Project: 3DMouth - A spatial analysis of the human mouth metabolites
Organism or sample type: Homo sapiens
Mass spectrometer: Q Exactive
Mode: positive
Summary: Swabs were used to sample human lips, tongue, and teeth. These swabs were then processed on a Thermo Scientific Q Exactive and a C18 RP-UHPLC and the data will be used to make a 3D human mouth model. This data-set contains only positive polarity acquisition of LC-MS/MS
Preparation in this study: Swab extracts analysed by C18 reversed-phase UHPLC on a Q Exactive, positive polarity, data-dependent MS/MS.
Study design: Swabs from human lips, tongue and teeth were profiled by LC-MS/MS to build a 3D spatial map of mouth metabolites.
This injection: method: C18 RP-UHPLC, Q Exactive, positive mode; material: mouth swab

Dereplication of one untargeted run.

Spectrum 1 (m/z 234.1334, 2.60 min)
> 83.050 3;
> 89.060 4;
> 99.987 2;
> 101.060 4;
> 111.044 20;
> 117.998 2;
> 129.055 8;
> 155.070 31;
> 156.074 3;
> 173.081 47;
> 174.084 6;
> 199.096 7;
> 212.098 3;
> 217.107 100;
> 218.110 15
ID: Composition C10H20NO5+; not identified further.
Peak assignments: m/z 89.060 C4H9O2+; m/z 101.060 C5H9O2+; m/z 111.044 C6H7O2+; m/z 129.055 C6H9O3+; m/z 155.070 C8H11O3+ (C2H9NO2 lost); m/z 173.081 C8H13O4+ (C2H7NO lost); m/z 199.096 C10H15O4+ (H2O + NH3 lost); m/z 217.107 C10H17O5+ (NH3 lost)

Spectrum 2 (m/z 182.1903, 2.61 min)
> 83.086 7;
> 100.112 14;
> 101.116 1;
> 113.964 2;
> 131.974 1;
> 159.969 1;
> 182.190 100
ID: Composition C12H24N+; not identified further.
Peak assignments: m/z 83.086 C6H11+ (C6H13N lost); m/z 100.112 C6H14N+ (C6H10 lost); m/z 182.190 C12H24N+ (precursor)

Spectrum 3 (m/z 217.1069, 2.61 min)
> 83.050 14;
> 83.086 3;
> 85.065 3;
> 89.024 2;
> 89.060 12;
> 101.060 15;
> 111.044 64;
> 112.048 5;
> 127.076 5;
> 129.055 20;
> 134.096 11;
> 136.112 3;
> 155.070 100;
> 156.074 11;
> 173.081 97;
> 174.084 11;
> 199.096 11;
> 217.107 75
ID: Composition C10H17O5+; not identified further. May be an in-source fragment.
Peak assignments: m/z 83.050 C5H7O+; m/z 89.060 C4H9O2+; m/z 101.060 C5H9O2+; m/z 111.044 C6H7O2+; m/z 127.076 C7H11O2+ (C3H6O3 lost); m/z 129.055 C6H9O3+ (C4H8O2 lost); m/z 155.070 C8H11O3+ (C2H6O2 lost); m/z 173.081 C8H13O4+ (C2H4O lost); m/z 199.096 C10H15O4+ (H2O lost); m/z 217.107 C10H17O5+ (precursor)

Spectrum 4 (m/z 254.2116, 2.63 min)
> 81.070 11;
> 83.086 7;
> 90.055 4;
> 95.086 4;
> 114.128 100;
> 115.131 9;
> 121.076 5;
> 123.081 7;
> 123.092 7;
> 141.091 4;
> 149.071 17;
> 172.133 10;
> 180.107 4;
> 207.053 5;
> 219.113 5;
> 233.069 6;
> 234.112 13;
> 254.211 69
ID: Composition C15H28NO2+; not identified further.
Peak assignments: m/z 81.070 C6H9+; m/z 83.086 C6H11+; m/z 90.055 C3H8NO2+; m/z 95.086 C7H11+; m/z 114.128 C7H16N+; m/z 123.081 C8H11O+; m/z 172.133 C9H18NO2+ (C6H10 lost); m/z 254.211 C15H28NO2+ (precursor)

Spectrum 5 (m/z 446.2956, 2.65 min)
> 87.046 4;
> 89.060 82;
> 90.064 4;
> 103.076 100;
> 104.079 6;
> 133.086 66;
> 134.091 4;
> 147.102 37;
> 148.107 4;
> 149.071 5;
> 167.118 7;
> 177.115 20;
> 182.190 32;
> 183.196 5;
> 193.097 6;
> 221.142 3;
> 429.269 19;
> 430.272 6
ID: Composition C19H44NO10+; not identified further. Class: Organooxygen compounds.
Peak assignments: m/z 87.046 C4H7O2+; m/z 89.060 C4H9O2+; m/z 103.076 C5H11O2+; m/z 147.102 C7H15O3+; m/z 182.190 C12H24N+; m/z 429.269 C19H41O10+ (NH3 lost)

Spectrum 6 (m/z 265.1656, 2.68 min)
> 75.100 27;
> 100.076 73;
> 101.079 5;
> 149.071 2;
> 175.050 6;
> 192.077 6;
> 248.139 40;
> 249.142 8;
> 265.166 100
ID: C13H21N4O2+; most likely C13H20N4O2 as [M+H]+. No structure assigned.
Peak assignments: m/z 100.076 C5H10NO+; m/z 192.077 C9H10N3O2+ (C4H11N lost); m/z 248.139 C13H18N3O2+ (NH3 lost); m/z 265.166 C13H21N4O2+ (precursor)

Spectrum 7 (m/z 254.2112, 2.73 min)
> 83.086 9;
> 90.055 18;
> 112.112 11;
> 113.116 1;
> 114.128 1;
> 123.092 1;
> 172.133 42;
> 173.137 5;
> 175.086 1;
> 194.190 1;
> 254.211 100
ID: Composition C15H28NO2+; not identified further.
Peak assignments: m/z 83.086 C6H11+; m/z 90.055 C3H8NO2+; m/z 112.112 C7H14N+; m/z 172.133 C9H18NO2+ (C6H10 lost); m/z 254.211 C15H28NO2+ (precursor)

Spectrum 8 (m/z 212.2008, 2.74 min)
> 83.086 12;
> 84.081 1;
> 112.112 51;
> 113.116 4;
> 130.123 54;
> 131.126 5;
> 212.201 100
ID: C13H26NO+; most likely C13H25NO as [M+H]+. No structure assigned.
Structure candidates for C13H25NO [M+H]+, most likely first: N-cyclohexyl-N-methylcyclohexanamine oxide, C[N+]([O-])(C1CCCCC1)C1CCCCC1 (in silico) (0.09); 2-[cyclohexyl(methyl)amino]cyclohexan-1-ol, CN(C1CCCCC1)C1CCCCC1O (0.07); none of these (0.84)
Peak assignments: m/z 83.086 C6H11+; m/z 112.112 C7H14N+; m/z 130.123 C7H16NO+ (C6H10 lost); m/z 212.201 C13H26NO+ (precursor)

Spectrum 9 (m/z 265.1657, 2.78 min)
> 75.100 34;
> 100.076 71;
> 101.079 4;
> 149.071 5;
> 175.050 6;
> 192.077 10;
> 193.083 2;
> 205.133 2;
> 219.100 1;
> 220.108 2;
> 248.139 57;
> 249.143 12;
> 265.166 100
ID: C13H21N4O2+; most likely C13H20N4O2 as [M+H]+. No structure assigned.
Peak assignments: m/z 100.076 C5H10NO+; m/z 149.071 C8H9N2O+; m/z 192.077 C9H10N3O2+ (C4H11N lost); m/z 248.139 C13H18N3O2+ (NH3 lost); m/z 265.166 C13H21N4O2+ (precursor)

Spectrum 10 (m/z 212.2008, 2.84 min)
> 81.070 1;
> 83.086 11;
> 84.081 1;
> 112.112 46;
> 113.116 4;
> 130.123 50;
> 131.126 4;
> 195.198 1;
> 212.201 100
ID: C13H26NO+; most likely C13H25NO as [M+H]+. No structure assigned.
Structure candidates for C13H25NO [M+H]+, most likely first: N-cyclohexyl-N-methylcyclohexanamine oxide, C[N+]([O-])(C1CCCCC1)C1CCCCC1 (in silico) (0.09); 2-[cyclohexyl(methyl)amino]cyclohexan-1-ol, CN(C1CCCCC1)C1CCCCC1O (0.07); none of these (0.84)
Peak assignments: m/z 83.086 C6H11+; m/z 112.112 C7H14N+; m/z 130.123 C7H16NO+ (C6H10 lost); m/z 212.201 C13H26NO+ (precursor)

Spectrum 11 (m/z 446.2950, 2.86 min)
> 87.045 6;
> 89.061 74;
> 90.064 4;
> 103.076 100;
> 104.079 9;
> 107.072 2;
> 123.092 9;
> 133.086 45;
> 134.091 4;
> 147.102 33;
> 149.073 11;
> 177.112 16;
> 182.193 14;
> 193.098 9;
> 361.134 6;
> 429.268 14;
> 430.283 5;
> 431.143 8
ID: C19H44NO10+; most likely C19H40O10 as [M+NH4]+. No structure assigned. Class: Organooxygen compounds.
Structure candidates for C19H40O10 [M+NH4]+, most likely first: nonaethylene glycol monomethyl ether, COCCOCCOCCOCCOCCOCCOCCOCCOCCO (0.50); none of these (0.50)
Peak assignments: m/z 87.045 C4H7O2+; m/z 89.061 C4H9O2+; m/z 103.076 C5H11O2+; m/z 147.102 C7H15O3+; m/z 177.112 C8H17O4+; m/z 429.268 C19H41O10+ (NH3 lost)

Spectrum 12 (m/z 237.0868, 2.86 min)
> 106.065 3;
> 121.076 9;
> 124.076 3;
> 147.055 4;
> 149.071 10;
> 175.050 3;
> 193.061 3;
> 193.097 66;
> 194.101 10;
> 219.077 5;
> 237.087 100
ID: Composition C11H13N2O4+; not identified further.
Peak assignments: m/z 106.065 C7H8N+; m/z 121.076 C7H9N2+; m/z 124.076 C7H10NO+; m/z 147.055 C8H7N2O+ (C3H6O3 lost); m/z 149.071 C8H9N2O+ (C3H4O3 lost); m/z 175.050 C9H7N2O2+ (C2H6O2 lost); m/z 193.061 C9H9N2O3+ (C2H4O lost); m/z 193.097 C10H13N2O2+ (CO2 lost); m/z 219.077 C11H11N2O3+ (H2O lost); m/z 237.087 C11H13N2O4+ (precursor)

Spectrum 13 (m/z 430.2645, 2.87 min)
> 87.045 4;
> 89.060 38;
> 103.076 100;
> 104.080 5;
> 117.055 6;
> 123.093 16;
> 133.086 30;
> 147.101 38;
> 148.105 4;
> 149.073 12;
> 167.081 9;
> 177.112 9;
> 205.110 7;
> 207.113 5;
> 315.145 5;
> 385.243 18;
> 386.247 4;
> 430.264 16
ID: C18H40NO10+; most likely C18H36O10 as [M+NH4]+. No structure assigned.
Structure candidates for C18H36O10 [M+NH4]+, most likely first: COCCOCCOCCOCCOCCOCCOCCOCCOC=O (0.08); COCCOCCOCCOCCOCCOCCOCCOCCC(=O)O (0.06); none of these (0.86)
Peak assignments: m/z 89.060 C4H9O2+; m/z 103.076 C5H11O2+; m/z 117.055 C5H9O3+; m/z 147.101 C7H15O3+; m/z 177.112 C8H17O4+; m/z 385.243 C17H37O9+ (CH3NO lost); m/z 430.264 C18H40NO10+ (precursor)

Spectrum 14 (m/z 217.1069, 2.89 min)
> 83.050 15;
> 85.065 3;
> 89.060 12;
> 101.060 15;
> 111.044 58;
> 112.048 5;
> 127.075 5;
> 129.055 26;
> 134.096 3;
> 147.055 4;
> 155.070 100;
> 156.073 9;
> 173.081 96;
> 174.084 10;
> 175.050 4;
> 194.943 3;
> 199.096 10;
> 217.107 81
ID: Composition C10H17O5+; not identified further. May be an in-source fragment.
Peak assignments: m/z 83.050 C5H7O+; m/z 89.060 C4H9O2+; m/z 101.060 C5H9O2+; m/z 111.044 C6H7O2+; m/z 127.075 C7H11O2+ (C3H6O3 lost); m/z 129.055 C6H9O3+ (C4H8O2 lost); m/z 155.070 C8H11O3+ (C2H6O2 lost); m/z 173.081 C8H13O4+ (C2H4O lost); m/z 199.096 C10H15O4+ (H2O lost); m/z 217.107 C10H17O5+ (precursor)

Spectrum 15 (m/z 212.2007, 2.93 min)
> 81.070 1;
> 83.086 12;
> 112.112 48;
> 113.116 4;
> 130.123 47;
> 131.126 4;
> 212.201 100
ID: C13H26NO+; most likely C13H25NO as [M+H]+. No structure assigned.
Structure candidates for C13H25NO [M+H]+, most likely first: N-cyclohexyl-N-methylcyclohexanamine oxide, C[N+]([O-])(C1CCCCC1)C1CCCCC1 (in silico) (0.09); 2-[cyclohexyl(methyl)amino]cyclohexan-1-ol, CN(C1CCCCC1)C1CCCCC1O (0.07); none of these (0.84)
Peak assignments: m/z 83.086 C6H11+; m/z 112.112 C7H14N+; m/z 130.123 C7H16NO+ (C6H10 lost); m/z 212.201 C13H26NO+ (precursor)

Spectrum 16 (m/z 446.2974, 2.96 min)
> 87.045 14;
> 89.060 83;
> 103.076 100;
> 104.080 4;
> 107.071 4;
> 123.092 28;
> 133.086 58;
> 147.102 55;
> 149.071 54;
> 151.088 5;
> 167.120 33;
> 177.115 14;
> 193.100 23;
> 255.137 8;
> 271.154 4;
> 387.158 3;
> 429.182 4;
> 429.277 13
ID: C19H44NO10+; most likely C19H40O10 as [M+NH4]+. No structure assigned. Class: Organooxygen compounds.
Structure candidates for C19H40O10 [M+NH4]+, most likely first: nonaethylene glycol monomethyl ether, COCCOCCOCCOCCOCCOCCOCCOCCOCCO (0.50); none of these (0.50)
Peak assignments: m/z 87.045 C4H7O2+; m/z 89.060 C4H9O2+; m/z 103.076 C5H11O2+; m/z 107.071 C4H11O3+; m/z 147.102 C7H15O3+; m/z 193.100 C15H13+

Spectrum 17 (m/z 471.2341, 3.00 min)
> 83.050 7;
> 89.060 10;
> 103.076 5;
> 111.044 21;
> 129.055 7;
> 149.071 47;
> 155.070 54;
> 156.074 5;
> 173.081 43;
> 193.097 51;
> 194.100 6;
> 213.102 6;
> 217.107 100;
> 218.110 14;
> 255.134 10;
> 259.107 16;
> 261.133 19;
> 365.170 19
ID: C22H35N2O9+; most likely C22H34N2O9 as [M+H]+. No structure assigned.
Peak assignments: m/z 83.050 C5H7O+; m/z 89.060 C4H9O2+; m/z 103.076 C5H11O2+; m/z 111.044 C6H7O2+; m/z 129.055 C6H9O3+; m/z 149.071 C8H9N2O+; m/z 155.070 C8H11O3+; m/z 173.081 C8H13O4+; m/z 193.097 C10H13N2O2+; m/z 213.102 C13H13N2O+; m/z 217.107 C10H17O5+; m/z 255.134 C12H19N2O4+; m/z 259.107 C14H15N2O3+; m/z 261.133 C12H21O6+; m/z 365.170 C18H25N2O6+

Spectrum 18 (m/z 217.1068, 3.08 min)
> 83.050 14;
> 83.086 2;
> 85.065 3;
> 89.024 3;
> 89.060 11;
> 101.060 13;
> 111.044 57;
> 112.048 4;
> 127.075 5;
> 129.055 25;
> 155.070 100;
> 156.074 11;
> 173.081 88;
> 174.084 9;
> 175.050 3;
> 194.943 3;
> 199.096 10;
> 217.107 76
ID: Composition C10H17O5+; not identified further. May be an in-source fragment.
Peak assignments: m/z 83.050 C5H7O+; m/z 89.060 C4H9O2+; m/z 101.060 C5H9O2+; m/z 111.044 C6H7O2+; m/z 127.075 C7H11O2+ (C3H6O3 lost); m/z 129.055 C6H9O3+ (C4H8O2 lost); m/z 155.070 C8H11O3+ (C2H6O2 lost); m/z 173.081 C8H13O4+ (C2H4O lost); m/z 199.096 C10H15O4+ (H2O lost); m/z 217.107 C10H17O5+ (precursor)

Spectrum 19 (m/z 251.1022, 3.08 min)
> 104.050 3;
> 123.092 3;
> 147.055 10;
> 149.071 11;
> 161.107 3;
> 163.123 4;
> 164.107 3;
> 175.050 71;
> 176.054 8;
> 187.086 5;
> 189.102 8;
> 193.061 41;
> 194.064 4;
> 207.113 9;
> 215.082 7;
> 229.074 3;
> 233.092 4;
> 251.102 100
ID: C12H15N2O4+; most likely C12H14N2O4 as [M+H]+. No structure assigned.
Peak assignments: m/z 104.050 C7H6N+; m/z 123.092 C7H11N2+; m/z 147.055 C8H7N2O+; m/z 149.071 C8H9N2O+; m/z 161.107 C10H13N2+ (C2H2O4 lost); m/z 163.123 C10H15N2+ (C2O4 lost); m/z 164.107 C10H14NO+ (C2HNO3 lost); m/z 175.050 C9H7N2O2+ (C3H8O2 lost); m/z 187.086 C11H11N2O+ (CH2O2 + H2O lost); m/z 189.102 C11H13N2O+ (CH2O3 lost); m/z 193.061 C9H9N2O3+ (C3H6O lost); m/z 207.113 C11H15N2O2+ (CO2 lost); m/z 215.082 C12H11N2O2+ (2 H2O lost); m/z 233.092 C12H13N2O3+ (H2O lost); m/z 251.102 C12H15N2O4+ (precursor)

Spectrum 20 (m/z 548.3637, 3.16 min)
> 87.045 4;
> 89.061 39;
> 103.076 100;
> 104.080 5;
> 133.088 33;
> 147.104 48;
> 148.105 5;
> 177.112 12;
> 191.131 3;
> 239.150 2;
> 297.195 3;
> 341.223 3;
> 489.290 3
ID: Composition C24H54NO12+; not identified further. Class: Organooxygen compounds.
Peak assignments: m/z 87.045 C4H7O2+; m/z 89.061 C4H9O2+; m/z 103.076 C5H11O2+; m/z 177.112 C8H17O4+

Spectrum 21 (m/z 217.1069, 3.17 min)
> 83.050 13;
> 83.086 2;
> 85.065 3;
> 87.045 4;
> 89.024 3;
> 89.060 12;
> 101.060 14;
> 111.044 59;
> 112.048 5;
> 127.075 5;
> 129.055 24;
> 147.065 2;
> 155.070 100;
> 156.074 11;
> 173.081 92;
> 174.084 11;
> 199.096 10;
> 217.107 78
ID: Composition C10H17O5+; not identified further. May be an in-source fragment.
Peak assignments: m/z 83.050 C5H7O+; m/z 89.060 C4H9O2+; m/z 101.060 C5H9O2+; m/z 111.044 C6H7O2+; m/z 127.075 C7H11O2+ (C3H6O3 lost); m/z 129.055 C6H9O3+ (C4H8O2 lost); m/z 155.070 C8H11O3+ (C2H6O2 lost); m/z 173.081 C8H13O4+ (C2H4O lost); m/z 199.096 C10H15O4+ (H2O lost); m/z 217.107 C10H17O5+ (precursor)

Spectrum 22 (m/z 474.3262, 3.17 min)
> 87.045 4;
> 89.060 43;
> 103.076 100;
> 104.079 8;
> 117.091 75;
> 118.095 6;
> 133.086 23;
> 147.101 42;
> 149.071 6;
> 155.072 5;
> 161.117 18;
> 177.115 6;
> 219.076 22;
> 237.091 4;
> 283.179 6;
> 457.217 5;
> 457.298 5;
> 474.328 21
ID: Composition C21H48NO10+; not identified further. Class: Organooxygen compounds.
Peak assignments: m/z 87.045 C4H7O2+; m/z 89.060 C4H9O2+; m/z 103.076 C5H11O2+; m/z 117.091 C6H13O2+; m/z 147.101 C7H15O3+; m/z 161.117 C8H17O3+; m/z 457.298 C21H45O10+ (NH3 lost); m/z 474.328 C21H48NO10+ (precursor)

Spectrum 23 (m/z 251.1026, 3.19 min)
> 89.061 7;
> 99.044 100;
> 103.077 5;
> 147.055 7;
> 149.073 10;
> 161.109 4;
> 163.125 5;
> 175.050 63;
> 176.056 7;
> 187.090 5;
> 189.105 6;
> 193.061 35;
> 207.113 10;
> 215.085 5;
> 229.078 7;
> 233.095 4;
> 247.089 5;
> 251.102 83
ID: C12H15N2O4+; most likely C12H14N2O4 as [M+H]+. No structure assigned.
Peak assignments: m/z 89.061 C4H9O2+; m/z 99.044 C5H7O2+; m/z 103.077 C5H11O2+; m/z 147.055 C8H7N2O+; m/z 175.050 C9H7N2O2+ (C3H8O2 lost); m/z 193.061 C9H9N2O3+ (C3H6O lost); m/z 207.113 C11H15N2O2+ (CO2 lost); m/z 233.095 C12H13N2O3+ (H2O lost); m/z 251.102 C12H15N2O4+ (precursor)

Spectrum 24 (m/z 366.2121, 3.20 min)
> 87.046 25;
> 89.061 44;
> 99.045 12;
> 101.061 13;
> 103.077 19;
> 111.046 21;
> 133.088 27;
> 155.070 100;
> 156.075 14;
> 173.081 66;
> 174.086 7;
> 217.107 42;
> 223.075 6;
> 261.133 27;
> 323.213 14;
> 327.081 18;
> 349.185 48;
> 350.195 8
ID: C16H32NO8+; most likely C16H28O8 as [M+NH4]+. No structure assigned.
Peak assignments: m/z 87.046 C4H7O2+; m/z 89.061 C4H9O2+; m/z 99.045 C5H7O2+; m/z 101.061 C5H9O2+; m/z 103.077 C5H11O2+; m/z 111.046 C6H7O2+; m/z 155.070 C8H11O3+; m/z 173.081 C8H13O4+; m/z 217.107 C10H17O5+; m/z 261.133 C12H21O6+; m/z 349.185 C16H29O8+ (NH3 lost)

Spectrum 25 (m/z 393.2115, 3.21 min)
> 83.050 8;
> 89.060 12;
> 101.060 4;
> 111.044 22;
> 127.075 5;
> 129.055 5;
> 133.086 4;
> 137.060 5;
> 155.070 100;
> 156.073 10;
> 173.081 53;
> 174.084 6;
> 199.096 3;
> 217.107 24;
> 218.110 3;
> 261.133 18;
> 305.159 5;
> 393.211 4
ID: C18H33O9+; most likely C18H32O9 as [M+H]+. No structure assigned.
Peak assignments: m/z 83.050 C5H7O+; m/z 89.060 C4H9O2+; m/z 101.060 C5H9O2+; m/z 111.044 C6H7O2+; m/z 127.075 C7H11O2+; m/z 129.055 C6H9O3+; m/z 137.060 C8H9O2+; m/z 155.070 C8H11O3+; m/z 173.081 C8H13O4+; m/z 217.107 C10H17O5+; m/z 261.133 C12H21O6+; m/z 305.159 C14H25O7+ (C4H8O2 lost); m/z 393.211 C18H33O9+ (precursor)

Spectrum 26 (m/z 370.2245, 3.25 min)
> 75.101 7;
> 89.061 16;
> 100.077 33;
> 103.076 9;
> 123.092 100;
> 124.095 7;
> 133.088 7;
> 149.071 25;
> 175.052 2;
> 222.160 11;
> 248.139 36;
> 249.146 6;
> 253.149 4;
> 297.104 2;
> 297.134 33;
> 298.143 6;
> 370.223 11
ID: C20H28N5O2+; most likely C20H27N5O2 as [M+H]+. No structure assigned.
Peak assignments: m/z 100.077 C5H10NO+; m/z 103.076 C5H11O2+; m/z 123.092 C7H11N2+; m/z 149.071 C8H9N2O+; m/z 222.160 C12H20N3O+; m/z 248.139 C13H18N3O2+; m/z 297.134 C16H17N4O2+ (C4H11N lost); m/z 370.223 C20H28N5O2+ (precursor)

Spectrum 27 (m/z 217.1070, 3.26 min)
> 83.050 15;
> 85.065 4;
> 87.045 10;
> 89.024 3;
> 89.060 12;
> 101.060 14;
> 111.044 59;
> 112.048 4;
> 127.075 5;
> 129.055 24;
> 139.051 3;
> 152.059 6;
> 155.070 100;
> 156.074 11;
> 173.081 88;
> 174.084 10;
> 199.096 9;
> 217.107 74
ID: Composition C10H17O5+; not identified further. May be an in-source fragment.
Peak assignments: m/z 83.050 C5H7O+; m/z 85.065 C5H9O+; m/z 87.045 C4H7O2+; m/z 89.060 C4H9O2+; m/z 101.060 C5H9O2+; m/z 111.044 C6H7O2+; m/z 127.075 C7H11O2+ (C3H6O3 lost); m/z 129.055 C6H9O3+ (C4H8O2 lost); m/z 155.070 C8H11O3+ (C2H6O2 lost); m/z 173.081 C8H13O4+ (C2H4O lost); m/z 199.096 C10H15O4+ (H2O lost); m/z 217.107 C10H17O5+ (precursor)

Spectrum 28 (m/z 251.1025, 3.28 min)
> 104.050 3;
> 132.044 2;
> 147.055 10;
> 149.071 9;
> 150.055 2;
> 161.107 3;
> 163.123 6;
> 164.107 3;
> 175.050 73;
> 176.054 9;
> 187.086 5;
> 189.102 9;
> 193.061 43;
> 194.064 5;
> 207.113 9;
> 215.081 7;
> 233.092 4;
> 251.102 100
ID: C12H15N2O4+; most likely C12H14N2O4 as [M+H]+. No structure assigned.
Peak assignments: m/z 147.055 C8H7N2O+; m/z 149.071 C8H9N2O+; m/z 161.107 C10H13N2+ (C2H2O4 lost); m/z 163.123 C10H15N2+ (C2O4 lost); m/z 164.107 C10H14NO+ (C2HNO3 lost); m/z 175.050 C9H7N2O2+ (C3H8O2 lost); m/z 187.086 C11H11N2O+ (CH2O2 + H2O lost); m/z 189.102 C11H13N2O+ (CH2O3 lost); m/z 193.061 C9H9N2O3+ (C3H6O lost); m/z 207.113 C11H15N2O2+ (CO2 lost); m/z 215.081 C12H11N2O2+ (2 H2O lost); m/z 233.092 C12H13N2O3+ (H2O lost); m/z 251.102 C12H15N2O4+ (precursor)

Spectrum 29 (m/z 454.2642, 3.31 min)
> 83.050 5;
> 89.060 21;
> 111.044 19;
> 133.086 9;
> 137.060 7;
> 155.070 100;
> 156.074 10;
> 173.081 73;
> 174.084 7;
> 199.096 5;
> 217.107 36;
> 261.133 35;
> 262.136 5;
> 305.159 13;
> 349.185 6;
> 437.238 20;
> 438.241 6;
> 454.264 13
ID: C20H40NO10+; most likely C20H36O10 as [M+NH4]+. No structure assigned. Class: Carboxylic acids and derivatives.
Structure candidates for C20H36O10 [M+NH4]+, most likely first: O=C1CCCCC(=O)OCCOCCOCCOCCOCCOCCOCCO1 (in silico) (0.15); none of these (0.85)
Peak assignments: m/z 83.050 C5H7O+; m/z 89.060 C4H9O2+; m/z 111.044 C6H7O2+; m/z 137.060 C8H9O2+; m/z 155.070 C8H11O3+; m/z 173.081 C8H13O4+; m/z 199.096 C10H15O4+; m/z 217.107 C10H17O5+; m/z 261.133 C12H21O6+; m/z 305.159 C14H25O7+; m/z 349.185 C16H29O8+; m/z 437.238 C20H37O10+ (NH3 lost); m/z 454.264 C20H40NO10+ (precursor)
